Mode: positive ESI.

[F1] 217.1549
118.0866	100	C5H12NO2+ (loss of C5H9NO)
217.1549	95	C10H21N2O3+ (precursor)
171.1493	53	C9H19N2O+ (loss of CH2O2)
86.0970	46	C5H12N+ (loss of C5H9NO3)
199.0796	23
199.1439	5	C10H19N2O2+ (loss of H2O)
171.0847	3
116.0707	2
Ion C10H21N2O3+, likely [M+H]+ of C10H20N2O3; structure open. Eluted at 1.6 min.

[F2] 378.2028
233.1287	100	C13H17N2O2+ (loss of C6H11NO3)
136.0759	74	C8H10NO+
261.1236	43	C14H17N2O3+ (loss of C5H11NO2)
279.1341	42	C14H19N2O4+ (loss of C5H9NO)
281.1497	32	C14H21N2O4+ (loss of C5H7NO)
378.2047	29	C19H28N3O5+ (precursor)
169.1337	29	C9H17N2O+
219.1163	19	C17H15+ (loss of C2H13N3O5)
116.0710	16	C5H10NO2+
197.1286	15	C10H17N2O2+ (loss of C9H11NO3)
235.1441	12	C13H19N2O2+ (loss of C6H9NO3)
86.0970	11	C5H12N+
155.1179	10	C8H15N2O+
143.1180	7	C7H15N2O+
247.1114	6	C18H15O+ (loss of CH13N3O4)
127.0867	6	C6H11N2O+
86.0607	5	C4H8NO+
314.2078	4
155.0816	3
171.0768	3
182.0812	3
198.0771	3
Ion C19H28N3O5+, likely [M+H]+ of C19H27N3O5; structure open. Eluted at 1.8 min.
Candidates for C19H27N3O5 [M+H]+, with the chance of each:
Pro-Tyr-Val, CC(C)C(NC(=O)C(Cc1ccc(O)cc1)NC(=O)C1CCCN1)C(=O)O, p=48%
not listed, p=52%

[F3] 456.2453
286.1399	100	C12H20N3O5+ (loss of C8H14N2O2)
116.0709	52	C5H10NO2+
173.0922	46	C7H13N2O3+
171.0765	40	C7H11N2O3+
229.1548	32	C11H21N2O3+
86.0606	24	C4H8NO+
270.1448	17	C12H20N3O4+ (loss of C8H14N2O3)
143.0816	16	C6H11N2O2+
143.1180	9	C7H15N2O+
155.0816	9	C7H11N2O2+
86.0970	7	C5H12N+
183.1493	6	C10H19N2O+
127.0868	5	C6H11N2O+
456.2391	5
230.1581	4
189.0872	3
353.2185	3
211.1442	3
268.1293	3
197.0921	2
Ion C20H34N5O7+, likely [M+H]+ of C20H33N5O7; structure open. Class: Carboxylic acids and derivatives. Eluted at 1.7 min.

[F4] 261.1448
86.0970	100	C5H12N+ (loss of C6H9NO5)
132.1020	77	C6H14NO2+ (loss of C5H7NO3)
84.0450	34	C4H6NO+ (loss of C7H15NO4)
198.1125	20	C10H16NO3+ (loss of CH5NO2)
261.1453	20	C11H21N2O5+ (precursor)
244.1179	18	C11H18NO5+ (loss of NH3)
130.0500	15	C5H8NO3+ (loss of C6H13NO2)
142.0499	4	C6H8NO3+ (loss of C5H13NO2)
120.0810	3
86.0606	3	C4H8NO+ (loss of C7H13NO4)
169.0860	3	C9H13O3+ (loss of C2H8N2O2)
[M+H]+, C11H20N2O5, C(CC(C)C)(N=C(O)CCC(N)C(=O)O)C(=O)O, gamma-Glutamylleucine [level 2] Isomers are not excluded. Eluted at 1.8 min.

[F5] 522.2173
318.1295	100	C12H20N3O7+
86.0606	66	C4H8NO+
171.0765	39	C7H11N2O3+
143.0816	24	C6H11N2O2+
205.0818	15	C7H13N2O5+
120.0810	13	C8H10N+
177.1023	10	C10H13N2O+
148.0605	6	C5H10NO4+
300.1190	4
187.0713	3
189.0872	3
170.0448	3
130.0500	2
Ion C23H32N5O9+, likely [M+H]+ of C23H31N5O9; structure open. Eluted at 1.8 min.
Candidates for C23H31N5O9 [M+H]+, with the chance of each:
NCC(=O)NC(Cc1ccccc1)C(=O)N1CC(O)CC1C(=O)NCC(=O)NC(CCC(=O)O)C(=O)O (in silico), p=20%
not listed, p=80%

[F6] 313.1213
249.1236	100	C13H17N2O3+ (loss of CH4OS)
175.0868	43	C10H11N2O+ (loss of C4H10O3S)
203.1181	29	C12H15N2O+ (loss of C2H6O3S)
313.1224	17	C14H21N2O4S+ (precursor)
91.0548	17	C7H7+
267.1162	16	C13H19N2O2S+ (loss of CH2O2)
132.0810	15	C9H10N+ (loss of C5H11NO4S)
120.0811	14	C8H10N+ (loss of C6H11NO4S)
221.0923	12	C11H13N2O3+ (loss of C3H8OS)
184.0759	12	C12H10NO+ (loss of C2H11NO3S)
143.1181	11	C7H15N2O+ (loss of C7H6O3S)
186.0916	11	C12H12NO+ (loss of C2H9NO3S)
86.0970	10	C5H12N+
86.0607	8	C4H8NO+
231.1129	8	C13H15N2O2+ (loss of CH6O2S)
178.0864	8	C10H12NO2+ (loss of C4H9NO2S)
295.1768	7
189.0871	6	C7H13N2O4+ (loss of C7H8S)
156.0809	5	C11H10N+ (loss of C3H11NO4S)
171.0765	5	C7H11N2O3+ (loss of C7H10OS)
286.1398	5
158.0965	5	C11H12N+ (loss of C3H9NO4S)
Ion C14H21N2O4S+, likely [M+H]+ of C14H20N2O4S; structure open. Class: Carboxylic acids and derivatives. Eluted at 1.7 min.
Candidates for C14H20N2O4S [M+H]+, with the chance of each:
CS(=O)CCC(N)C(=O)NC(Cc1ccccc1)C(=O)O (in silico), p=22%
not listed, p=78%

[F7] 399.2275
229.1549	100	C11H21N2O3+ (loss of C12H10O)
399.2298	58	C23H31N2O4+ (precursor)
286.1503	29
171.0765	22	C7H11N2O3+
188.0707	21	C11H10NO2+
86.0607	19	C4H8NO+
155.0816	16	C7H11N2O2+
127.0868	15	C6H11N2O+
143.0817	14	C6H11N2O2+
286.1775	10
86.0970	8	C5H12N+
268.1326	5	C17H18NO2+ (loss of C6H13NO2)
183.1495	5	C10H19N2O+
205.0972	5	C11H13N2O2+ (loss of C12H18O2)
146.0601	5	C9H8NO+
116.0710	5	C5H10NO2+
173.0922	4	C7H13N2O3+
209.0921	4	C10H13N2O3+ (loss of C13H18O)
199.1443	4
353.2190	4
112.0873	3
251.1137	3
Level 4: C23H30N2O4 | [M+H]+. Eluted at 1.6 min.

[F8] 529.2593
155.0815	100	C7H11N2O2+
244.1292	90	C10H18N3O4+
301.1506	90
127.0868	74	C6H11N2O+
226.1187	49	C10H16N3O3+
201.1234	41	C9H17N2O3+
169.0972	36	C8H13N2O2+
141.1023	27	C7H13N2O+
86.0970	13	C5H12N+
529.2606	11	C22H37N6O9+ (precursor)
181.0972	11	C9H13N2O2+
454.2299	11	C20H32N5O7+ (loss of C2H5NO2)
229.1186	10	C10H17N2O4+
187.1077	9	C8H15N2O3+
147.0766	9	C5H11N2O3+
198.1237	8	C9H16N3O2+
284.1238	8	C12H18N3O5+
296.1604	7	C14H22N3O4+
229.1544	7	C11H21N2O3+
115.0869	6	C5H11N2O+
424.2192	6	C19H30N5O6+ (loss of C3H7NO3)
511.2506	6	C22H35N6O8+ (loss of H2O)
Ion C22H37N6O9+, likely [M+H]+ of C22H36N6O9; structure open. Eluted at 1.7 min.

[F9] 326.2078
152.1071	100	C9H14NO+ (loss of C7H14N2O3)
326.2077	68	C16H28N3O4+ (precursor)
183.1493	43	C10H19N2O+ (loss of C6H9NO3)
153.1387	35	C9H17N2+ (loss of C7H11NO4)
229.1548	34	C11H21N2O3+ (loss of C5H7NO)
209.1285	29	C11H17N2O2+ (loss of C5H11NO2)
84.0814	29	C5H10N+
181.1336	26	C10H17N2O+ (loss of C6H11NO3)
211.1442	22	C11H19N2O2+ (loss of C5H9NO2)
180.1019	18	C10H14NO2+ (loss of C6H14N2O2)
116.0709	14	C5H10NO2+
213.1234	8	C10H17N2O3+ (loss of C6H11NO)
86.0970	7	C5H12N+
124.1124	4
181.0808	4
129.1024	4
227.1385	4
96.0449	4
180.0781	3
130.0865	3
167.1179	3
98.0605	3
The ion is C16H28N3O4+. Eluted at 1.6 min.
Candidates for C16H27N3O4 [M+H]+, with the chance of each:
Leu-Pro-Pro, CC(C)CC(N)C(=O)N1CCCC1C(=O)N1CCCC1C(=O)O, p=15%
Ile-Pro-Pro, CCC(C)C(N)C(=O)N1CCCC1C(=O)N1CCCC1C(=O)O, p=6%
Pro-Ile-Pro, CCC(C)C(NC(=O)C1CCCN1)C(=O)N1CCCC1C(=O)O, p=4%
not listed, p=75%

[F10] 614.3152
302.1347	100	C12H20N3O6+
359.1562	61	C14H23N4O7+
155.0816	58	C7H11N2O2+
127.0868	54	C6H11N2O+
284.1243	34	C12H18N3O5+
458.2247	32	C19H32N5O8+ (loss of C7H12N2O2)
227.1028	30	C10H15N2O4+
187.0715	25	C7H11N2O4+
129.1024	25	C6H13N2O+
199.1079	20	C9H15N2O3+
157.0973	17	C7H13N2O2+
614.3164	14	C26H44N7O10+ (precursor)
205.0820	12	C7H13N2O5+
214.1188	7	C9H16N3O3+
383.1931	7
211.1441	6	C11H19N2O2+
245.1132	6	C10H17N2O5+
256.1297	5
313.1866	5
341.1454	5
238.1550	4	C12H20N3O2+
539.2828	4	C24H39N6O8+ (loss of C2H5NO2)
Ion C26H44N7O10+, likely [M+H]+ of C26H43N7O10; structure open. Class: Polypeptides. Eluted at 1.8 min.

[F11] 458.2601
189.0871	100	C7H13N2O4+
86.0970	29	C5H12N+
86.0606	27	C4H8NO+
229.1548	8	C11H21N2O3+
230.1582	6
215.1391	4	C10H19N2O3+
157.0973	4
155.0816	2
272.1604	2
127.0868	2
302.1707	2
The ion is C20H36N5O7+. Class: Carboxylic acids and derivatives. Eluted at 1.7 min.

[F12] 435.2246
279.1340	100	C14H19N2O4+ (loss of C7H12N2O2)
127.0868	29	C6H11N2O+
155.0816	23	C7H11N2O2+
336.1555	21	C16H22N3O5+ (loss of C5H9NO)
233.1285	4	C13H17N2O2+
435.2254	4	C21H31N4O6+ (precursor)
182.0814	4
136.0758	3
129.1025	3
157.0972	3
254.1502	2
Ion C21H31N4O6+, likely [M+H]+ of C21H30N4O6; structure open. Class: Polypeptides. Eluted at 1.8 min.
Candidates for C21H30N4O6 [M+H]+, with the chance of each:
CC(C)C(N)C(=O)NCC(=O)N1CCCC1C(=O)NC(Cc1ccc(O)cc1)C(=O)O (in silico), p=22%
not listed, p=78%

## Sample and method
Instrument: Q Exactive
Preparation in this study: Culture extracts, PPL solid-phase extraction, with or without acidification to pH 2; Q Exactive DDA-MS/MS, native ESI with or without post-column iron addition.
Run details: medium: iron-free medium; extract: PPL SPE, acidified to pH 2; run type: medium control; method: native ESI with post-column iron addition
Study: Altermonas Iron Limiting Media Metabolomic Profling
